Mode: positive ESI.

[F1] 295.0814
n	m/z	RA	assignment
1	89.0391	5	C7H5+
2	97.0290	44	C5H5O2+ (loss of C9H10O5)
3	117.0339	8	C8H5O+ (loss of C6H10O6)
4	135.0442	15	C8H7O2+ (loss of C6H8O5)
5	145.0284	12	C9H5O2+ (loss of C5H10O5)
6	163.0391	100	C9H7O3+ (loss of C5H8O4)
7	163.0753	4
8	295.0803	4	precursor
-> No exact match. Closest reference: Chlorogenic Acid, O=C(C=Cc1ccc(O)c(O)c1)OC1CC(O)(C(=O)O)CC(O)C1O ([M+H-H2O]+ 337.0918), shifted by -42.0106 (-C2H2O). That gives C14H15O7+. The scaffold is a hypothesis. CE 27.5.

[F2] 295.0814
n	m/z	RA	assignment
1	89.0392	7	C7H5+
2	97.0290	82	C5H5O2+ (loss of C9H10O5)
3	117.0338	10	C8H5O+ (loss of C6H10O6)
4	135.0442	19	C8H7O2+ (loss of C6H8O5)
5	145.0285	12	C9H5O2+ (loss of C5H10O5)
6	163.0392	100	C9H7O3+ (loss of C5H8O4)
-> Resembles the [M+H-H2O]+ spectrum of Chlorogenic Acid (O=C(C=Cc1ccc(O)c(O)c1)OC1CC(O)(C(=O)O)CC(O)C1O, m/z 337.0918); the precursor differs by -C2H2O. That gives C14H15O7+. Treat the relationship as a lead only. CE 27.5.

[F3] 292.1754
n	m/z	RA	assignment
1	56.0504	32	C3H6N+
2	72.0452	15	C3H6NO+
3	109.1016	22	C8H13+ (loss of C5H13NO6)
4	118.0502	46	C4H8NO3+ (loss of C9H18O3)
5	154.1228	100	C9H16NO+ (loss of C4H10O5)
6	172.1334	45	C9H18NO2+ (loss of C4H8O4)
7	200.1284	18	C10H18NO3+ (loss of C3H8O3)
8	246.1700	26	C12H24NO4+ (loss of CH2O2)
9	274.1649	20	C13H24NO5+ (loss of H2O)
10	292.1757	76	precursor
-> Likely formula C13H25NO6 ([M+H]+, ion C13H26NO6+). CE 27.5.
Chance of each structure for C13H25NO6 [M+H]+: NC(CCCCCCCC(=O)OCC(O)CO)C(=O)O (in silico): 19% | something else: 81%

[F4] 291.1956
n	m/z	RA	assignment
1	81.0706	24	C6H9+
2	95.0861	21	C7H11+ (loss of C11H16O3)
3	105.0704	20	C8H9+ (loss of C10H18O3)
4	111.0809	29	C7H11O+ (loss of C11H16O2)
5	123.0808	38	C8H11O+ (loss of C10H16O2)
6	151.0755	100	C9H11O2+ (loss of C9H16O)
7	189.1276	30	C13H17O+ (loss of C5H10O2)
8	207.1382	62	C13H19O2+ (loss of C5H8O)
9	273.1853	23	C18H25O2+ (loss of H2O)
10	291.1956	89	precursor
-> Ion formula C18H27O3+; adduct and structure open. CE 27.5.

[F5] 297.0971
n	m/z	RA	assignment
1	121.0288	13	C7H5O2+ (loss of C7H12O5)
2	149.0236	17	C8H5O3+ (loss of C6H12O4)
3	153.0548	5	C8H9O3+ (loss of C6H8O4)
4	163.0393	8	C9H7O3+ (loss of C5H10O4)
5	181.0497	100	C9H9O4+ (loss of C5H8O3)
6	191.0341	11	C10H7O4+ (loss of C4H10O3)
7	223.0603	71	C11H11O5+ (loss of C3H6O2)
8	255.1445	5
-> Ion formula C14H17O7+; adduct and structure open. CE 27.5.

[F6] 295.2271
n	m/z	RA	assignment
1	55.0552	55	C4H7+
2	67.0551	100	C5H7+
3	69.0707	37	C5H9+
4	79.0550	52	C6H7+
5	81.0706	94	C6H9+
6	93.0705	69	C7H9+
7	95.0862	57	C7H11+
8	107.0860	40	C8H11+ (loss of C10H20O3)
9	277.2166	99	C18H29O2+ (loss of H2O)
10	295.2270	56	precursor
-> Ion formula C18H31O3+; adduct and structure open. CE 27.5.

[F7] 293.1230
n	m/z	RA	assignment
1	57.0344	15	C3H5O+
2	71.0500	39	C4H7O+
3	83.0499	32	C5H7O+
4	85.0291	100	C4H5O2+
5	111.0445	23	C6H7O2+ (loss of C6H14O6)
6	119.0494	14	C8H7O+ (loss of C4H14O7)
7	129.0548	27	C6H9O3+ (loss of C6H12O5)
8	129.0660	13
9	147.0441	63	C9H7O2+ (loss of C3H14O6)
10	153.0546	18	C8H9O3+ (loss of C4H12O5)
-> Ion formula C12H21O8+; adduct and structure open. CE 27.5.

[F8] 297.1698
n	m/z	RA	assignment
1	81.0706	46	C6H9+
2	85.0291	62	C4H5O2+
3	93.0705	100	C7H9+
4	105.0704	70	C8H9+ (loss of C8H16O5)
5	107.0860	88	C8H11+ (loss of C8H14O5)
6	121.1015	72	C9H13+ (loss of C7H12O5)
7	135.1170	68	C10H15+ (loss of C6H10O5)
8	137.0598	47	C8H9O2+ (loss of C8H16O3)
9	279.1596	50	C16H23O4+ (loss of H2O)
10	297.1699	78	precursor
-> Ion formula C16H25O5+; adduct and structure open. CE 27.5.

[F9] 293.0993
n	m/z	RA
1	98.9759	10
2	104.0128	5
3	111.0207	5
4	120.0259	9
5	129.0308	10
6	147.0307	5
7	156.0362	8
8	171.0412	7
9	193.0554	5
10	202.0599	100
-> No confident match or formula. CE 27.5.

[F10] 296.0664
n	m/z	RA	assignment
1	86.0971	22	C5H12N+
2	104.1075	100	C5H14NO+ choline
3	236.9926	29	C5H11KO6P+ from *CCOP(=O)([O-])OCC(O)CO
4	296.0662	46	precursor
-> Best structure, with high confidence: Glycero-3-phosphocholine, C[N+](C)(C)CCOP(=O)([O-])OCC(O)CO (C8H20NO6P, [M+K]+). Class: Glycerophospholipids. CE 27.5.
Chance of each structure for C8H20NO6P [M+K]+: Glycero-3-phosphocholine, C[N+](C)(C)CCOP(=O)([O-])OCC(O)CO: 95% | something else: 5%

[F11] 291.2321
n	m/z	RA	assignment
1	67.0551	40	C5H7+
2	79.0550	74	C6H7+
3	81.0706	54	C6H9+
4	93.0705	100	C7H9+ (loss of C12H22O2)
5	95.0861	32	C7H11+ (loss of C12H20O2)
6	107.0860	56	C8H11+ (loss of C11H20O2)
7	121.1015	47	C9H13+ (loss of C10H18O2)
8	135.1170	62	C10H15+ (loss of C9H16O2)
9	149.1326	39	C11H17+ (loss of C8H14O2)
10	291.2320	76	precursor
-> Ion formula C19H31O2+; adduct and structure open. Class: Fatty Acyls. CE 27.5.

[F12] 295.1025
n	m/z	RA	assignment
1	57.0344	24	C3H5O+
2	69.0343	100	C4H5O+
3	81.0342	17	C5H5O+
4	85.0291	64	C4H5O2+
5	87.0447	48	C4H7O2+
6	97.0290	68	C5H5O2+ (loss of C6H14O7)
7	115.0394	61	C5H7O3+ (loss of C6H12O6)
8	133.0497	67	C5H9O4+ (loss of C6H10O5)
9	145.0497	23	C6H9O4+ (loss of C5H10O5)
10	163.0392	29	C9H7O3+ (loss of C2H12O6)
-> Ion formula C11H19O9+; adduct and structure open. CE 27.5.

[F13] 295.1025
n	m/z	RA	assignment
1	57.0344	24	C3H5O+
2	69.0343	100	C4H5O+
3	81.0342	17	C5H5O+
4	85.0291	64	C4H5O2+
5	87.0447	48	C4H7O2+
6	97.0290	68	C5H5O2+ (loss of C6H14O7)
7	115.0394	61	C5H7O3+ (loss of C6H12O6)
8	133.0497	67	C5H9O4+ (loss of C6H10O5)
9	145.0497	23	C6H9O4+ (loss of C5H10O5)
10	163.0392	29	C9H7O3+ (loss of C2H12O6)
-> Ion formula C11H19O9+; adduct and structure open. CE 27.5.

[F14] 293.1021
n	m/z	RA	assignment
1	69.0343	9	C4H5O+
2	83.0499	5	C5H7O+
3	91.0548	8	C7H7+
4	111.0444	5	C6H7O2+ (loss of C9H10O4)
5	119.0495	22	C8H7O+ (loss of C7H10O5)
6	147.0441	100	C9H7O2+ (loss of C6H10O4)
7	293.1016	4	precursor
-> Ion formula C15H17O6+; adduct and structure open. Class: Cinnamic acids and derivatives. CE 27.5.

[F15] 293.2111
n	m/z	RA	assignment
1	67.0551	69	C5H7+
2	79.0549	51	C6H7+
3	81.0707	94	C6H9+
4	91.0549	47	C7H7+
5	93.0705	41	C7H9+
6	95.0861	59	C7H11+ (loss of C11H18O3)
7	105.0705	50	C8H9+ (loss of C10H20O3)
8	119.0859	42	C9H11+ (loss of C9H18O3)
9	275.2007	100	C18H27O2+ (loss of H2O)
10	293.2107	64	precursor
-> Ion formula C18H29O3+; adduct and structure open. Class: Fatty Acyls. CE 27.5.

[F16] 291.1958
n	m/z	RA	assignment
1	55.0551	74	C4H7+
2	71.0500	66	C4H7O+
3	81.0707	60	C6H9+
4	93.0705	99	C7H9+ (loss of C11H18O3)
5	99.0446	58	C5H7O2+ (loss of C13H20O)
6	107.0860	65	C8H11+ (loss of C10H16O3)
7	109.0652	75	C7H9O+ (loss of C11H18O2)
8	111.0809	79	C7H11O+ (loss of C11H16O2)
9	135.1171	50	C10H15+ (loss of C8H12O3)
10	291.1956	100	precursor
-> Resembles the [M+H]+ spectrum of FA 18:4 (m/z 277.2162); the precursor differs by +O -H2. So [M+H]+ of C18H26O3. Probably CH2 oxidized to a carbonyl; the site is not known. The formula is firmer than the structure. CE 27.5.

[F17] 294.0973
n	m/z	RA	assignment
1	130.0653	9	C9H8N+ (loss of C5H8O6)
2	146.0602	17	C9H8NO+ (loss of C5H8O5)
3	178.0865	18	C10H12NO2+ (loss of C4H4O4)
4	190.0862	8	C11H12NO2+ (loss of C3H4O4)
5	218.0812	14	C12H12NO3+ (loss of C2H4O3)
6	234.0759	9	C12H12NO4+ (loss of C2H4O2)
7	248.0921	15	C13H14NO4+ (loss of CH2O2)
8	250.1077	88	C13H16NO4+ (loss of CO2)
9	276.0871	7	C14H14NO5+ (loss of H2O)
10	294.0973	100	precursor
-> Ion formula C14H16NO6+; adduct and structure open. CE 27.5.

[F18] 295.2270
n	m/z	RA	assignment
1	67.0551	35	C5H7+
2	71.0864	40	C5H11+
3	79.0550	33	C6H7+
4	81.0706	36	C6H9+
5	93.0705	43	C7H9+
6	95.0861	28	C7H11+
7	99.0811	34	C6H11O+ (loss of C12H20O2)
8	135.1171	39	C10H15+ (loss of C8H16O3)
9	179.1433	100	C12H19O+ (loss of C6H12O2)
10	277.2163	49	C18H29O2+ (loss of H2O)
-> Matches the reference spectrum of FA 18:3;O: C18H30O3, ion [M+H]+. Class: fatty acid. CE 27.5.

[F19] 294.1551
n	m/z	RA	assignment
1	69.0343	14	C4H5O+
2	72.0816	17	C4H10N+
3	84.0815	22	C5H10N+
4	85.0291	25	C4H5O2+
5	90.0920	14	C4H12NO+
6	97.0291	13	C5H5O2+ (loss of C7H19NO5)
7	98.9759	21
8	114.0917	53	C6H12NO+ (loss of C6H12O6)
9	132.1021	100	C6H14NO2+ (loss of C6H10O5)
10	202.0595	12
-> Likely formula C12H23NO7 ([M+H]+, ion C12H24NO7+). CE 27.5.
Chance of each structure for C12H23NO7 [M+H]+: CC(=O)NCCCCOC1OC(CO)C(O)C(O)C1O (in silico): 19% | CC(=O)NCCCCOC1(CO)OC(CO)C(O)C1O (in silico): 3% | something else: 78%

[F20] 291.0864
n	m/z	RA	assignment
1	129.0701	49	C10H9+ (loss of C5H6O6)
2	157.0650	63	C11H9O+ (loss of C4H6O5)
3	163.0391	66	C9H7O3+ (loss of C6H8O3)
4	189.0911	38	C12H13O2+ (loss of C3H2O4)
5	199.0754	34	C13H11O2+ (loss of C2H4O4)
6	217.0858	41	C13H13O3+ (loss of C2H2O3)
7	227.0703	30	C14H11O3+ (loss of CH2O2 + H2O)
8	231.0810	26
9	245.0809	100	C14H13O4+ (loss of CH2O2)
10	248.0834	39
-> Likely formula C15H14O6 ([M+H]+, ion C15H15O6+). CE 27.5.

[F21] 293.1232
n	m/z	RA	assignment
1	57.0344	12	C3H5O+
2	69.0343	9	C4H5O+
3	71.0500	37	C4H7O+
4	75.0450	9	C3H7O2+
5	83.0499	25	C5H7O+
6	85.0291	100	C4H5O2+
7	111.0445	25	C6H7O2+ (loss of C6H14O6)
8	129.0549	31	C6H9O3+ (loss of C6H12O5)
9	147.0655	11	C6H11O4+ (loss of C6H10O4)
10	153.0550	14	C8H9O3+ (loss of C4H12O5)
-> Ion formula C12H21O8+; adduct and structure open. CE 27.5.

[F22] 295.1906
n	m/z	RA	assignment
1	67.0551	19	C5H7+
2	79.0549	15	C6H7+
3	81.0706	41	C6H9+
4	93.0704	19	C7H9+
5	95.0860	16	C7H11+
6	109.0653	16	C7H9O+ (loss of C10H18O3)
7	111.0445	15	C6H7O2+ (loss of C11H20O2)
8	137.0598	100	C8H9O2+ (loss of C9H18O2)
9	277.1799	46	C17H25O3+ (loss of H2O)
10	277.2157	16
-> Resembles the [M+H-2H2O]+ spectrum of FA 18:2;O3 (m/z 293.2111); the precursor differs by +O -CH2. That gives C17H27O4+. Treat the relationship as a lead only. CE 27.5.

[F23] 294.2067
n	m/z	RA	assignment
1	122.0365	6
2	137.0598	100	C8H9O2+ (loss of C9H19NO)
-> Ion formula C17H28NO3+; adduct and structure open. Class: Phenols. CE 27.5.

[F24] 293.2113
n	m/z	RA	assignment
1	67.0551	22	C5H7+
2	69.0708	21	C5H9+
3	81.0706	27	C6H9+
4	91.0548	16	C7H7+
5	93.0705	19	C7H9+
6	95.0862	15	C7H11+ (loss of C11H18O3)
7	105.0704	18	C8H9+ (loss of C10H20O3)
8	133.1014	15	C10H13+ (loss of C8H16O3)
9	275.2008	100	C18H27O2+ (loss of H2O)
10	293.2112	30	precursor
-> Likely formula C18H28O3 ([M+H]+, ion C18H29O3+). Class: Fatty Acyls. CE 27.5.

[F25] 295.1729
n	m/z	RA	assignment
1	69.0708	13	C5H9+
2	79.0550	16	C6H7+
3	105.0704	69	C8H9+ (loss of C9H18O2S)
4	133.0651	48	C9H9O+ (loss of C8H18OS)
5	134.0729	27	C9H10O+•
6	135.0807	100	C9H11O+ (loss of C8H16OS)
7	151.0756	20	C9H11O2+ (loss of C8H16S)
8	165.0372	51	C9H9OS+ (loss of C8H18O)
9	277.1626	31	C17H25OS+ (loss of H2O)
10	295.1733	24	precursor
-> Ion formula probably C17H27O2S+. CE 27.5.

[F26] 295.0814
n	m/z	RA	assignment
1	69.0343	5	C4H5O+
2	97.0290	9	C5H5O2+ (loss of C9H10O5)
3	117.0338	6	C8H5O+ (loss of C6H10O6)
4	135.0442	14	C8H7O2+ (loss of C6H8O5)
5	145.0286	12	C9H5O2+ (loss of C5H10O5)
6	163.0391	100	C9H7O3+ (loss of C5H8O4)
7	295.0829	6	precursor
-> Ion formula C14H15O7+; adduct and structure open. Class: Cinnamic acids and derivatives. CE 27.5.

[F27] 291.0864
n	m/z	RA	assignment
1	129.0702	43	C10H9+ (loss of C5H6O6)
2	145.0286	40	C9H5O2+ (loss of C6H10O4)
3	157.0651	54	C11H9O+ (loss of C4H6O5)
4	163.0392	84	C9H7O3+ (loss of C6H8O3)
5	177.0549	48	C10H9O3+ (loss of C5H6O3)
6	189.0912	42	C12H13O2+ (loss of C3H2O4)
7	199.0756	29	C13H11O2+ (loss of C2H4O4)
8	217.0862	38	C13H13O3+ (loss of C2H2O3)
9	245.0812	97	C14H13O4+ (loss of CH2O2)
10	291.0858	100	precursor
-> Likely formula C15H14O6 ([M+H]+, ion C15H15O6+). CE 27.5.

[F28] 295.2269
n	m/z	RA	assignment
1	67.0551	100	C5H7+
2	79.0550	40	C6H7+
3	81.0706	98	C6H9+
4	93.0705	47	C7H9+
5	95.0862	65	C7H11+
6	105.0704	36	C8H9+ (loss of C10H22O3)
7	109.1016	33	C8H13+ (loss of C10H18O3)
8	121.1015	33	C9H13+ (loss of C9H18O3)
9	277.2164	68	C18H29O2+ (loss of H2O)
10	295.2273	41	precursor
-> Ion formula C18H31O3+; adduct and structure open. CE 27.5.

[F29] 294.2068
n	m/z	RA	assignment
1	122.0365	5
2	137.0598	100	C8H9O2+ (loss of C9H19NO)
-> Ion formula C17H28NO3+; adduct and structure open. Class: Phenols. CE 27.5.

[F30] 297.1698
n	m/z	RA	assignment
1	69.0344	50	C4H5O+
2	81.0706	49	C6H9+
3	85.0291	71	C4H5O2+
4	93.0705	100	C7H9+
5	105.0704	58	C8H9+ (loss of C8H16O5)
6	107.0861	98	C8H11+ (loss of C8H14O5)
7	121.1015	68	C9H13+ (loss of C7H12O5)
8	133.1015	43	C10H13+ (loss of C6H12O5)
9	135.1171	93	C10H15+ (loss of C6H10O5)
10	297.1701	73	precursor
-> Ion formula C16H25O5+; adduct and structure open. CE 27.5.

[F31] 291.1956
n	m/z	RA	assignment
1	79.0550	42	C6H7+
2	81.0706	41	C6H9+
3	91.0548	30	C7H7+
4	93.0705	23	C7H9+ (loss of C11H18O3)
5	117.0703	24	C9H9+ (loss of C9H18O3)
6	119.0859	39	C9H11+ (loss of C9H16O3)
7	145.1013	22	C11H13+ (loss of C7H14O3)
8	147.0805	26	C10H11O+ (loss of C8H16O2)
9	273.1850	48	C18H25O2+ (loss of H2O)
10	291.1955	100	precursor
-> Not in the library, but it fragments like FA 18:4;O offset by -2.0157 = -H2. That gives C18H26O3 ([M+H]+). Likely change: two fewer hydrogens (one more ring or double bond). Treat the relationship as a lead only. CE 27.5.

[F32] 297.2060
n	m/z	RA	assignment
1	67.0551	23	C5H7+
2	69.0707	15	C5H9+
3	81.0705	27	C6H9+
4	95.0861	27	C7H11+
5	135.0806	30	C9H11O+ (loss of C8H18O3)
6	191.1431	71	C13H19O+ (loss of C4H10O3)
7	215.1432	15	C15H19O+ (loss of C2H10O3)
8	233.1537	100	C15H21O2+ (loss of C2H8O2)
9	265.1805	26	C16H25O3+ (loss of CH4O)
10	297.2065	49	precursor
-> Ion formula C17H29O4+; adduct and structure open. CE 27.5.

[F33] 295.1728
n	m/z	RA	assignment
1	79.0550	18	C6H7+
2	105.0704	76	C8H9+ (loss of C9H18O2S)
3	133.0650	48	C9H9O+ (loss of C8H18OS)
4	134.0728	29	C9H10O+•
5	135.0806	100	C9H11O+ (loss of C8H16OS)
6	151.0756	20	C9H11O2+ (loss of C8H16S)
7	165.0372	49	C9H9OS+ (loss of C8H18O)
8	179.0527	13	C10H11OS+ (loss of C7H16O)
9	277.1623	29	C17H25OS+ (loss of H2O)
10	295.1728	22	precursor
-> Ion formula probably C17H27O2S+. CE 27.5.

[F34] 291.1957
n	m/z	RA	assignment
1	55.0551	11	C4H7+
2	67.0551	8	C5H7+
3	79.0550	13	C6H7+
4	81.0707	11	C6H9+
5	91.0549	9	C7H7+
6	93.0705	9	C7H9+ (loss of C11H18O3)
7	105.0704	9	C8H9+ (loss of C10H18O3)
8	119.0860	10	C9H11+ (loss of C9H16O3)
9	273.1853	10	C18H25O2+ (loss of H2O)
10	291.1957	100	precursor
-> Ion formula C18H27O3+; adduct and structure open. CE 27.5.

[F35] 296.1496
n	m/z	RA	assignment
1	87.0447	34	C4H7O2+
2	118.0655	5	C8H8N+ (loss of C7H14O5)
3	146.0602	20	C9H8NO+ (loss of C6H14O4)
4	178.0864	49	C10H12NO2+ (loss of C5H10O3)
5	210.1126	20	C11H16NO3+ (loss of C4H6O2)
6	264.1237	3	C14H18NO4+ (loss of CH4O)
7	296.1494	100	precursor
-> Ion formula C15H22NO5+; adduct and structure open. CE 27.5.

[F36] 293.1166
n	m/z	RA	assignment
1	78.0380	27	C2H8NS+
2	85.0291	20	C4H5O2+
3	102.0378	39	C4H8NS+ (loss of C7H13NO5)
4	103.0396	32	C4H7O3+ (loss of C7H14N2O2S)
5	126.0553	30	C6H8NO2+ (loss of C5H13NO3S)
6	131.0640	18	C5H11N2S+ (loss of C6H10O5)
7	132.0480	16	C5H10NOS+ (loss of C6H11NO4)
8	149.0746	88	C5H13N2OS+ (loss of C6H8O4)
9	180.0657	21	C9H10NO3+ (loss of C2H11NO2S)
10	293.1168	100	precursor
-> Ion formula C11H21N2O5S+; adduct and structure open. CE 27.5.

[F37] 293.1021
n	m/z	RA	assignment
1	69.0344	65	C4H5O+
2	153.0548	100	C8H9O3+ (loss of C7H8O3)
3	165.0551	58	C9H9O3+ (loss of C6H8O3)
4	175.0754	59	C11H11O2+ (loss of C4H6O4)
5	177.0549	59	C10H9O3+ (loss of C5H8O3)
6	189.0549	68	C11H9O3+ (loss of C4H8O3)
7	207.0657	63	C11H11O4+ (loss of C4H6O2)
8	231.0654	94	C13H11O4+ (loss of C2H6O2)
9	247.0967	61	C14H15O4+ (loss of CH2O2)
10	249.0760	92	C13H13O5+ (loss of C2H4O)
-> Ion formula C15H17O6+; adduct and structure open. CE 27.5.

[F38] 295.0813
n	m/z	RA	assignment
1	97.0290	10	C5H5O2+ (loss of C9H10O5)
2	117.0339	6	C8H5O+ (loss of C6H10O6)
3	135.0442	15	C8H7O2+ (loss of C6H8O5)
4	145.0285	12	C9H5O2+ (loss of C5H10O5)
5	163.0391	100	C9H7O3+ (loss of C5H8O4)
6	295.0817	5	precursor
-> Ion formula C14H15O7+; adduct and structure open. Class: Cinnamic acids and derivatives. CE 27.5.

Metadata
Study organism: Osmanthus fragrans
Mass spectrometer: Q Exactive
Study: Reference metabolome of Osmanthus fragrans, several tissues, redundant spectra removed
